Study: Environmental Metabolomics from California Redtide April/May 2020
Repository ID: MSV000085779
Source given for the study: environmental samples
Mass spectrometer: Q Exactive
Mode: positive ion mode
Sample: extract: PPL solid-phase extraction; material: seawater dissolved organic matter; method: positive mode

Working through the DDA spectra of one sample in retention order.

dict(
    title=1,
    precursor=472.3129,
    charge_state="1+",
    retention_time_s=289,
    ms2={86.097: (100, "C5H12N+"), 199.180: (30, "C11H23N2O+"), 246.145: (30, "C10H20N3O4+"), 229.118: (22, "C10H17N2O4+"), 228.134: (18, "C10H18N3O3+"), 212.092: (14, "C10H14NO4+"), 227.175: (12, "C12H23N2O2+"), 341.219: (10, "C16H29N4O4+"), 187.108: (10, "C8H15N2O3+"), 200.139: (10, "C9H18N3O2+")}
)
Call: Likely formula C22H41N5O6 ([M+H]+, ion C22H42N5O6+).

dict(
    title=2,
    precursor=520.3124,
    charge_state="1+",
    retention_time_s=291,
    ms2={120.081: (100, "C8H10N+"), 86.097: (91, "C5H12N+"), 199.180: (60, "C11H23N2O+"), 227.175: (45, "C12H23N2O2+"), 219.113: (39, "C12H15N2O2+"), 191.118: (35, "C11H15N2O+"), 294.145: (24, "C14H20N3O4+"), 129.102: (16, "C6H13N2O+"), 84.081: (14, "C5H10N+"), 374.243: (13, "C21H32N3O3+")}
)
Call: Likely formula C26H41N5O6 ([M+H]+, ion C26H42N5O6+). Class: Polypeptides.

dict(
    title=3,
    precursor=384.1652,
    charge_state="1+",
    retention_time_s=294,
    ms2={349.128: (100, "C18H21O7+ (loss of H2O + NH3)"), 367.137: 64, 303.123: (52, "C17H19O5+ (loss of CH7NO3)"), 86.097: 49, 321.133: (48, "C17H21O6+ (loss of CH5NO2)"), 331.117: (43, "C18H19O6+ (loss of 2 H2O + NH3)"), 349.165: 41, 285.148: 30, 331.154: 29, 303.159: 29}
)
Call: The ion is C18H26NO8+.

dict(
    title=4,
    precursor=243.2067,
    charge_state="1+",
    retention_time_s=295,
    ms2={159.149: (100, "C8H19N2O+ (loss of C5H8O)"), 142.123: (98, "C8H16NO+"), 243.206: (49, "C13H27N2O2+ precursor"), 156.138: (41, "C9H18NO+ (loss of C4H9NO)"), 173.165: (23, "C9H21N2O+ (loss of C4H6O)"), 207.101: 8, 85.065: (5, "C5H9O+"), 179.107: 4, 123.081: (4, "C8H11O+")}
)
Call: Likely formula C13H26N2O2 ([M+H]+, ion C13H27N2O2+).
Possible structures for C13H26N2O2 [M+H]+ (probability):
N-[4-(butanoylamino)butyl]-3-methylbutanamide, CCCC(=O)NCCCCNC(=O)CC(C)C (0.28)
CCCCC(=O)NCCCCNC(=O)CCC (in silico) (0.03)
other (0.69)

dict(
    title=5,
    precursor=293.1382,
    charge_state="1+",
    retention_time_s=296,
    ms2={293.138: (100, "C16H21O5+ precursor"), 153.018: (35, "C7H5O4+"), 149.096: (13, "C10H13O+"), 275.129: (12, "C16H19O4+ (loss of H2O)"), 167.107: (9, "C10H15O2+"), 121.102: (8, "C9H13+"), 135.008: 8, 187.111: (6, "C13H15O+"), 229.121: 6, 257.118: (6, "C16H17O3+ (loss of 2 H2O)")}
)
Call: C16H21O5+ fits the precursor and fragments; [M+H]+ of C16H20O5. Structure not assigned.
